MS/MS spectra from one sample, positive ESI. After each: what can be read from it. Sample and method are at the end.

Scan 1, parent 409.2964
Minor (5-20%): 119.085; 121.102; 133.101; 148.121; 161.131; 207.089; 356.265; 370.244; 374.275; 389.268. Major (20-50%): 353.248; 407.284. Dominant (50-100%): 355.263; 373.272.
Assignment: The ion is C24H41O5+. Class: Steroids and steroid derivatives. Estimated probability 0.96. It comes off at 310 s.
Peak formulas, by exact mass: 119.085 C9H11+; 121.102 C9H13+; 133.101 C10H13+; 355.263 C24H35O2+ (3 H2O lost); 373.272 C24H37O3+ (2 H2O lost)

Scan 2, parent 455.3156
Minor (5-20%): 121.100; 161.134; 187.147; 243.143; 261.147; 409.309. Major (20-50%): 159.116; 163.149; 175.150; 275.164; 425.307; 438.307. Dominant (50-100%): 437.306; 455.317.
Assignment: The ion is C29H43O4+. Estimated probability 1.00. It comes off at 316 s.
Peak formulas, by exact mass: 121.100 C9H13+; 159.116 C12H15+; 163.149 C12H19+; 187.147 C14H19+; 275.164 C17H23O3+; 409.309 C28H41O2+ (CH2O2 lost); 425.307 C28H41O3+ (CH2O lost); 437.306 C29H41O3+ (H2O lost); 455.317 C29H43O4+ (precursor)

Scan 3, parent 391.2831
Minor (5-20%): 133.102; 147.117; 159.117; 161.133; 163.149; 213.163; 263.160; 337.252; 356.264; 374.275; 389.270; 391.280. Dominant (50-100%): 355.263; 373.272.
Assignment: The ion is C24H39O4+. Class: Steroids and steroid derivatives. Estimated probability 1.00. It comes off at 318 s.
Peak formulas, by exact mass: 133.102 C10H13+; 147.117 C11H15+; 159.117 C12H15+; 161.133 C12H17+; 163.149 C12H19+; 213.163 C16H21+; 337.252 C24H33O+ (3 H2O lost); 355.263 C24H35O2+ (2 H2O lost); 373.272 C24H37O3+ (H2O lost); 391.280 C24H39O4+ (precursor)

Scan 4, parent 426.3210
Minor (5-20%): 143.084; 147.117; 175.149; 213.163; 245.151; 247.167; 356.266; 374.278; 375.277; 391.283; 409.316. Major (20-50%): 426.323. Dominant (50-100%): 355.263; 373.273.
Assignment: Level 3: C24H40O5 | [M+NH4]+ | cholic acid or isomer | CC(CCC(=O)O)C1CCC2C3C(O)CC4CC(O)CCC4(C)C3CC(O)C12C. It comes off at 318 s.
Peak formulas, by exact mass: 143.084 C11H11+; 147.117 C11H15+; 213.163 C16H21+; 355.263 C24H35O2+ (H9NO3 lost); 373.273 C24H37O3+ (2 H2O + NH3 lost); 391.283 C24H39O4+ (H2O + NH3 lost); 426.323 C24H44NO5+ (precursor)

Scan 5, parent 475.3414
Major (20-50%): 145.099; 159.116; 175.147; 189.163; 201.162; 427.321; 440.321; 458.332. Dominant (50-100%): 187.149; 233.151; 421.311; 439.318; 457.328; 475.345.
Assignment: C29H47O5+; most likely C29H46O5 as [M+H]+. No structure assigned. Estimated probability 0.95. It comes off at 321 s.
Peak formulas, by exact mass: 159.116 C12H15+; 175.147 C13H19+; 187.149 C14H19+; 189.163 C14H21+; 421.311 C29H41O2+ (3 H2O lost); 427.321 C28H43O3+ (CH4O2 lost); 439.318 C29H43O3+ (2 H2O lost); 457.328 C29H45O4+ (H2O lost); 475.345 C29H47O5+ (precursor)

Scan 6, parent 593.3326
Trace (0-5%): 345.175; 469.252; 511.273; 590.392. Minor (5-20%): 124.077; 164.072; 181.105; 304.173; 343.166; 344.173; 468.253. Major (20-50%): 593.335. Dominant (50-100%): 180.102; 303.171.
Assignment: C33H45N4O6+; most likely C33H44N4O6 as [M+H]+. No structure assigned. Class: Tetrapyrroles and derivatives. Estimated probability 0.94. It comes off at 325 s.
Peak formulas, by exact mass: 124.077 C7H10NO+; 164.072 C9H10NO2+; 180.102 C10H14NO2+; 303.171 C17H23N2O3+; 343.166 C19H23N2O4+; 593.335 C33H45N4O6+ (precursor)
Candidates for C33H44N4O6 [M+H]+, with the chance of each: 59% Urobilinogen, CCC1=C(C)C(Cc2[nH]c(Cc3[nH]c(CC4NC(=O)C(C)=C4CC)c(C)c3CCC(=O)O)c(CCC(=O)O)c2C)NC1=O; 6% CCC1=C(C)C(Cc2[nH]c(Cc3[nH]c(CC4NC(=O)C(CC)=C4C)c(C)c3CCC(=O)O)c(CCC(=O)O)c2C)NC1=O; 35% not listed

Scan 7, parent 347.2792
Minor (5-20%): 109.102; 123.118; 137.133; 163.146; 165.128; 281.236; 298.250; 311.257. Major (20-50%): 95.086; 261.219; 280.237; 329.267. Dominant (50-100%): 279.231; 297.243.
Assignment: C19H39O5+; most likely C19H38O5 as [M+H]+. No structure assigned. Estimated probability 0.99. It comes off at 326 s.
Peak formulas, by exact mass: 95.086 C7H11+; 109.102 C8H13+; 123.118 C9H15+; 137.133 C10H17+; 165.128 C11H17O+; 279.231 C18H31O2+ (CH8O3 lost); 297.243 C18H33O3+ (CH6O2 lost); 311.257 C19H35O3+ (2 H2O lost); 329.267 C19H37O4+ (H2O lost)
Candidates for C19H38O5 [M+H]+, with the chance of each: 6% methyl 9,10,18-trihydroxyoctadecanoate, COC(=O)CCCCCCCC(O)C(O)CCCCCCCCO; 4% 10,18-dihydroxy-9-methoxyoctadecanoic acid, COC(CCCCCCCC(=O)O)C(O)CCCCCCCCO; 3% methyl (9S,12S,13S)-9,12,13-trihydroxyoctadecanoate, CCCCCC(O)C(O)CCC(O)CCCCCCCC(=O)OC; 87% not listed

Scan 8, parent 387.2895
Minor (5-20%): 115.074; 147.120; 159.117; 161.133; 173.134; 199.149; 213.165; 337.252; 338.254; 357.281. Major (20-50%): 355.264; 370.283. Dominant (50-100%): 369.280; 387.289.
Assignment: The ion is C25H39O3+. Estimated probability 1.00. It comes off at 345 s.
Peak formulas, by exact mass: 159.117 C12H15+; 161.133 C12H17+; 173.134 C13H17+; 199.149 C15H19+; 213.165 C16H21+; 337.252 C24H33O+ (CH6O2 lost); 355.264 C24H35O2+ (CH4O lost); 357.281 C24H37O2+ (CH2O lost); 369.280 C25H37O2+ (H2O lost); 387.289 C25H39O3+ (precursor)

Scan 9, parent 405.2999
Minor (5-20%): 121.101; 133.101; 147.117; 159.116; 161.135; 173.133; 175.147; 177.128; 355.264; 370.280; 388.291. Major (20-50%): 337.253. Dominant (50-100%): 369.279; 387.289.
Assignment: C25H41O4+; most likely C25H40O4 as [M+H]+. No structure assigned. Estimated probability 0.94. It comes off at 346 s.
Peak formulas, by exact mass: 121.101 C9H13+; 133.101 C10H13+; 147.117 C11H15+; 173.133 C13H17+; 175.147 C13H19+; 177.128 C12H17O+; 337.253 C24H33O+ (CH8O3 lost); 355.264 C24H35O2+ (CH6O2 lost); 369.279 C25H37O2+ (2 H2O lost); 387.289 C25H39O3+ (H2O lost)

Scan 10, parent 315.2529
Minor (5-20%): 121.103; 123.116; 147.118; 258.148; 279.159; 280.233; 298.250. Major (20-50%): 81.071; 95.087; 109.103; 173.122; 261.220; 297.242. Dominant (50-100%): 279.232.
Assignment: The ion is C18H35O4+. Estimated probability 1.00. It comes off at 347 s.
Peak formulas, by exact mass: 81.071 C6H9+; 95.087 C7H11+; 109.103 C8H13+; 123.116 C9H15+; 147.118 C11H15+; 261.220 C18H29O+ (3 H2O lost); 279.232 C18H31O2+ (2 H2O lost); 297.242 C18H33O3+ (H2O lost)

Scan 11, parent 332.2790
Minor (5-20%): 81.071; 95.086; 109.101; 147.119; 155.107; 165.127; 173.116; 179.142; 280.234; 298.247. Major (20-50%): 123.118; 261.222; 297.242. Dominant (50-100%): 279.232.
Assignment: C18H38NO4+; most likely C18H34O4 as [M+NH4]+. No structure assigned. Estimated probability 0.96. It comes off at 348 s.
Peak formulas, by exact mass: 81.071 C6H9+; 95.086 C7H11+; 109.101 C8H13+; 123.118 C9H15+; 155.107 C9H15O2+; 165.127 C11H17O+; 179.142 C12H19O+; 261.222 C18H29O+ (H9NO3 lost); 279.232 C18H31O2+ (2 H2O + NH3 lost); 297.242 C18H33O3+ (H2O + NH3 lost)

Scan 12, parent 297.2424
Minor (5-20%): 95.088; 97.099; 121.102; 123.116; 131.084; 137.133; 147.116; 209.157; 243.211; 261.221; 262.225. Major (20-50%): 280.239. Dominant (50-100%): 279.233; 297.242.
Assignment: The ion is C18H33O3+. Estimated probability 1.00. It comes off at 350 s.
Peak formulas, by exact mass: 121.102 C9H13+; 137.133 C10H17+; 147.116 C11H15+; 243.211 C18H27+ (3 H2O lost); 261.221 C18H29O+ (2 H2O lost); 279.233 C18H31O2+ (H2O lost); 297.242 C18H33O3+ (precursor)

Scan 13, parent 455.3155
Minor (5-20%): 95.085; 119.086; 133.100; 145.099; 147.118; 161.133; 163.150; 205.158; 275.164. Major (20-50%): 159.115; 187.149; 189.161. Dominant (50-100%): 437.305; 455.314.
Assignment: The ion is C29H43O4+. Estimated probability 1.00. It comes off at 353 s.
Peak formulas, by exact mass: 95.085 C7H11+; 119.086 C9H11+; 133.100 C10H13+; 147.118 C11H15+; 161.133 C12H17+; 187.149 C14H19+; 205.158 C14H21O+; 275.164 C17H23O3+; 437.305 C29H41O3+ (H2O lost); 455.314 C29H43O4+ (precursor)

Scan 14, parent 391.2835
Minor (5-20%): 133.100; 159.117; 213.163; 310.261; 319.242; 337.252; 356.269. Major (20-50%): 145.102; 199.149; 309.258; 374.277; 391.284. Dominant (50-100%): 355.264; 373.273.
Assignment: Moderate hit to 12-Ketolithocholic acid, CC(CCC(=O)O)C1CCC2C3CCC4CC(O)CCC4(C)C3CC(=O)C12C; C24H38O4 as [M+H]+. The formula is firmer than the structure. It comes off at 354 s.
Peak formulas, by exact mass: 133.100 C10H13+; 145.102 C11H13+; 159.117 C12H15+; 199.149 C15H19+; 213.163 C16H21+; 309.258 C23H33+ (CH6O4 lost); 319.242 C24H31+ (H8O4 lost); 337.252 C24H33O+ (3 H2O lost); 355.264 C24H35O2+ (2 H2O lost); 373.273 C24H37O3+ (H2O lost); 391.284 C24H39O4+ (precursor)

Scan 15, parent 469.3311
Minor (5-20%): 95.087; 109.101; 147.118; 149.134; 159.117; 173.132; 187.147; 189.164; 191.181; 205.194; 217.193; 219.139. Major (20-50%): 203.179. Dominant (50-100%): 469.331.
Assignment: The ion is C30H45O4+. Class: Prenol lipids. Estimated probability 1.00. It comes off at 358 s.
Peak formulas, by exact mass: 109.101 C8H13+; 147.118 C11H15+; 159.117 C12H15+; 173.132 C13H17+; 187.147 C14H19+; 189.164 C14H21+; 191.181 C14H23+; 203.179 C15H23+; 205.194 C15H25+; 219.139 C14H19O2+; 469.331 C30H45O4+ (precursor)

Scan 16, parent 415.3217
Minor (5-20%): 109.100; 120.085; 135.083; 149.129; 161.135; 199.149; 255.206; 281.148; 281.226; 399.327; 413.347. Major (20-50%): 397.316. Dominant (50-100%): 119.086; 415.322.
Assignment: The ion is C27H43O3+. Estimated probability 0.95. It comes off at 364 s.
Peak formulas, by exact mass: 109.100 C8H13+; 119.086 C9H11+; 199.149 C15H19+; 281.226 C21H29+; 415.322 C27H43O3+ (precursor)
Candidates for C27H46O5 [M+H-2H2O]+, with the chance of each: 10% CCC1C(O)C2C(CC(O)C3(C)C(C(C)CC(C)C(=O)O)CCC23)C2(C)CCC(O)CC12; 90% not listed

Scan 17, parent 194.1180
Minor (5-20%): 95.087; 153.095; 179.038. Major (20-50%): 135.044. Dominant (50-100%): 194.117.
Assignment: The ion is C11H16NO2+. Estimated probability 0.99. It comes off at 373 s.
Peak formulas, by exact mass: 135.044 C8H7O2+ (C3H9N lost); 194.117 C11H16NO2+ (precursor)

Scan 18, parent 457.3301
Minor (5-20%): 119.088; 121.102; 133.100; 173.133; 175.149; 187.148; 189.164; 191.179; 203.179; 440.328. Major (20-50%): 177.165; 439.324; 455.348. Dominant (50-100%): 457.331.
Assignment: The ion is C29H45O4+. Estimated probability 1.00. It comes off at 375 s.
Peak formulas, by exact mass: 121.102 C9H13+; 133.100 C10H13+; 173.133 C13H17+; 175.149 C13H19+; 177.165 C13H21+; 187.148 C14H19+; 189.164 C14H21+; 191.179 C14H23+; 203.179 C15H23+; 439.324 C29H43O3+ (H2O lost); 457.331 C29H45O4+ (precursor)

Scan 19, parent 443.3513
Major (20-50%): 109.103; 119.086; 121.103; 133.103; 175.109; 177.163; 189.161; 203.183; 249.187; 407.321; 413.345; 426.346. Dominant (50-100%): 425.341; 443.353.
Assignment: The ion is C29H47O3+. Estimated probability 1.00. It comes off at 382 s.
Peak formulas, by exact mass: 119.086 C9H11+; 177.163 C13H21+; 249.187 C16H25O2+; 425.341 C29H45O2+ (H2O lost); 443.353 C29H47O3+ (precursor)

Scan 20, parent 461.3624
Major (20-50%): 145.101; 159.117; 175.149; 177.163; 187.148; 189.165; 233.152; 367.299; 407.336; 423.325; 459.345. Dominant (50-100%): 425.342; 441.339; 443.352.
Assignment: The ion is C29H49O4+. Estimated probability 1.00. It comes off at 387 s.
Peak formulas, by exact mass: 145.101 C11H13+; 159.117 C12H15+; 175.149 C13H19+; 177.163 C13H21+; 187.148 C14H19+; 189.165 C14H21+; 233.152 C15H21O2+; 367.299 C26H39O+ (C3H10O3 lost); 425.342 C29H45O2+ (2 H2O lost); 443.352 C29H47O3+ (H2O lost)

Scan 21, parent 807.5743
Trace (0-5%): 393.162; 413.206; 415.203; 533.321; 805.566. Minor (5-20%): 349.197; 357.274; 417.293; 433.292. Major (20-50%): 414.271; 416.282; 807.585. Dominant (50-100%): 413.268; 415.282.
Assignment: The ion is C48H80NaO8+. Estimated probability 1.00. It comes off at 388 s.

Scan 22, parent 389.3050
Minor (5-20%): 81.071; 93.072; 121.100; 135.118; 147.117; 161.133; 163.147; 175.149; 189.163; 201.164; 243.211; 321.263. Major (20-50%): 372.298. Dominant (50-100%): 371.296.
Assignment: The ion is C25H41O3+. Estimated probability 1.00. It comes off at 413 s.
Peak formulas, by exact mass: 81.071 C6H9+; 135.118 C10H15+; 147.117 C11H15+; 161.133 C12H17+; 175.149 C13H19+; 189.163 C14H21+; 201.164 C15H21+; 243.211 C18H27+; 371.296 C25H39O2+ (H2O lost)

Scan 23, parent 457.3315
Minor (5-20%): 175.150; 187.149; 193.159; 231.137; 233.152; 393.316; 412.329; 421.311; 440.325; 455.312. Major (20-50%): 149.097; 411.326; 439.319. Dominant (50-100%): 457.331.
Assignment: The ion is C29H45O4+. Estimated probability 1.00. It comes off at 414 s.
Peak formulas, by exact mass: 149.097 C10H13O+; 175.150 C13H19+; 187.149 C14H19+; 193.159 C13H21O+; 231.137 C15H19O2+; 233.152 C15H21O2+; 393.316 C28H41O+ (CH2O2 + H2O lost); 411.326 C28H43O2+ (CH2O2 lost); 421.311 C29H41O2+ (2 H2O lost); 439.319 C29H43O3+ (H2O lost); 457.331 C29H45O4+ (precursor)

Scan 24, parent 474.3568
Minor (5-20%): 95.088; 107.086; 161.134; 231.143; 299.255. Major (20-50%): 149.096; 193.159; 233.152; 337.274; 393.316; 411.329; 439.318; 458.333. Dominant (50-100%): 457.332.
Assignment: The ion is C29H48NO4+. Estimated probability 0.92. It comes off at 414 s.
Peak formulas, by exact mass: 107.086 C8H11+; 149.096 C10H13O+; 161.134 C12H17+; 193.159 C13H21O+; 337.274 C21H37O3+; 393.316 C28H41O+ (CH7NO3 lost); 411.329 C28H43O2+ (CH5NO2 lost); 439.318 C29H43O3+ (H2O + NH3 lost); 457.332 C29H45O4+ (NH3 lost)

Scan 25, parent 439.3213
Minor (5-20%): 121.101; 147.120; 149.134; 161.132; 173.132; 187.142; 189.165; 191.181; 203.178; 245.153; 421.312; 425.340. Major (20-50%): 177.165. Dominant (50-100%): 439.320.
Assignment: The ion is C29H43O3+. Estimated probability 0.96. It comes off at 434 s.
Peak formulas, by exact mass: 121.101 C9H13+; 149.134 C11H17+; 161.132 C12H17+; 173.132 C13H17+; 177.165 C13H21+; 189.165 C14H21+; 191.181 C14H23+; 203.178 C15H23+; 245.153 C16H21O2+; 421.312 C29H41O2+ (H2O lost); 439.320 C29H43O3+ (precursor)

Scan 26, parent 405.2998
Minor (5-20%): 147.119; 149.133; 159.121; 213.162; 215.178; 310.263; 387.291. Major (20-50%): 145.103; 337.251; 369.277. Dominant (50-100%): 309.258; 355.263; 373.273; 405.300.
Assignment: [M+H]+ of C25H40O4. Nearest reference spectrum methyl (3alpha)-3-hydroxy-12-oxocholan-24-oate, OC1CCC2(C)C(CCC3C2CC(=O)C2(C)C(C(C)CCC(=O)OC)CCC32)C1; the fit is partial, so an isomer is as likely. It comes off at 439 s.
Peak formulas, by exact mass: 145.103 C11H13+; 149.133 C11H17+; 309.258 C23H33+ (C2H8O4 lost); 337.251 C24H33O+ (CH8O3 lost); 355.263 C24H35O2+ (CH6O2 lost); 369.277 C25H37O2+ (2 H2O lost); 373.273 C24H37O3+ (CH4O lost); 387.291 C25H39O3+ (H2O lost); 405.300 C25H41O4+ (precursor)

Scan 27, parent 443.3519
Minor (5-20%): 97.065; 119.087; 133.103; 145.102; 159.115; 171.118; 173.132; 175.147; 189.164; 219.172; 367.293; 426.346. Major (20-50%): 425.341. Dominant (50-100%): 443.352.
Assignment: The ion is C29H47O3+. Estimated probability 0.99. It comes off at 441 s.
Peak formulas, by exact mass: 97.065 C6H9O+; 119.087 C9H11+; 145.102 C11H13+; 171.118 C13H15+; 173.132 C13H17+; 175.147 C13H19+; 189.164 C14H21+; 425.341 C29H45O2+ (H2O lost); 443.352 C29H47O3+ (precursor)

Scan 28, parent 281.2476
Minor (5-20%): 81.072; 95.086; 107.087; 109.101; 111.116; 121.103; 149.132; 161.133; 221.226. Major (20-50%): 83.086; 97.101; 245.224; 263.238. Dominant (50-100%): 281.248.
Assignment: The ion is C18H33O2+. Estimated probability 1.00. It comes off at 445 s.
Peak formulas, by exact mass: 83.086 C6H11+; 95.086 C7H11+; 97.101 C7H13+; 107.087 C8H11+; 109.101 C8H13+; 111.116 C8H15+; 149.132 C11H17+; 221.226 C16H29+ (C2H4O2 lost); 263.238 C18H31O+ (H2O lost); 281.248 C18H33O2+ (precursor)

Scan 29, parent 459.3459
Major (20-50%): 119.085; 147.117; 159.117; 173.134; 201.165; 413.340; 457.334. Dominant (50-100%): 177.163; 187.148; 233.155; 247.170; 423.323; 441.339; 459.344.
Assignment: The ion is C29H47O4+. Estimated probability 1.00. It comes off at 445 s.
Peak formulas, by exact mass: 119.085 C9H11+; 147.117 C11H15+; 159.117 C12H15+; 173.134 C13H17+; 177.163 C13H21+; 187.148 C14H19+; 201.165 C15H21+; 233.155 C15H21O2+; 247.170 C16H23O2+; 413.340 C28H45O2+ (CH2O2 lost); 423.323 C29H43O2+ (2 H2O lost); 441.339 C29H45O3+ (H2O lost); 459.344 C29H47O4+ (precursor)

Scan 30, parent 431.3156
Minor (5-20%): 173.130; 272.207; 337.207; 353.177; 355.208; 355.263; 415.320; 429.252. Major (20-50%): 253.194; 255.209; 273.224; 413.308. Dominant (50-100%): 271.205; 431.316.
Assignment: The ion is C27H43O4+. Estimated probability 0.95. It comes off at 445 s.
Peak formulas, by exact mass: 253.194 C19H25+; 255.209 C19H27+; 271.205 C19H27O+; 273.224 C19H29O+; 355.263 C24H35O2+ (C3H8O2 lost); 413.308 C27H41O3+ (H2O lost); 431.316 C27H43O4+ (precursor)

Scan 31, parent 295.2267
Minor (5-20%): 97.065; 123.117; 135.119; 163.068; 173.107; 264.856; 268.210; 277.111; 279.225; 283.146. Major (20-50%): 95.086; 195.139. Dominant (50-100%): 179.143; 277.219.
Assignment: The ion is C18H31O3+. Estimated probability 1.00. It comes off at 449 s.
Peak formulas, by exact mass: 95.086 C7H11+; 97.065 C6H9O+; 123.117 C9H15+; 179.143 C12H19O+; 195.139 C12H19O2+; 277.219 C18H29O2+ (H2O lost)

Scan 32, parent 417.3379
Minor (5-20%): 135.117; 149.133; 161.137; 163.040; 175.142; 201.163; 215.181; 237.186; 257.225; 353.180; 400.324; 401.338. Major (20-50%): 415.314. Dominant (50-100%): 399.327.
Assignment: The ion is C27H45O3+. Estimated probability 0.99. It comes off at 467 s.
Peak formulas, by exact mass: 135.117 C10H15+; 149.133 C11H17+; 163.040 C9H7O3+; 201.163 C15H21+; 215.181 C16H23+; 237.186 C15H25O2+; 257.225 C19H29+; 399.327 C27H43O2+ (H2O lost)

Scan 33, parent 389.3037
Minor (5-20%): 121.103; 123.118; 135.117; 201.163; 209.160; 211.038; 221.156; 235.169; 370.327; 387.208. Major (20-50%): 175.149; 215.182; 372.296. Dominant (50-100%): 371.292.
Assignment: The ion is C25H41O3+. Estimated probability 0.95. It comes off at 468 s.
Peak formulas, by exact mass: 121.103 C9H13+; 123.118 C9H15+; 135.117 C10H15+; 175.149 C13H19+; 201.163 C15H21+; 235.169 C15H23O2+; 371.292 C25H39O2+ (H2O lost)

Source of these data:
Organism or sample type: Mus musculus
Mass spectrometer: Bruker impact HD (Q-TOF)
Preparation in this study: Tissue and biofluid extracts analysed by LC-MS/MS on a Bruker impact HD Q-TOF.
Time: embryonic day 17.5
Treatment: poly(I:C) (maternal immune stimulation)
Project: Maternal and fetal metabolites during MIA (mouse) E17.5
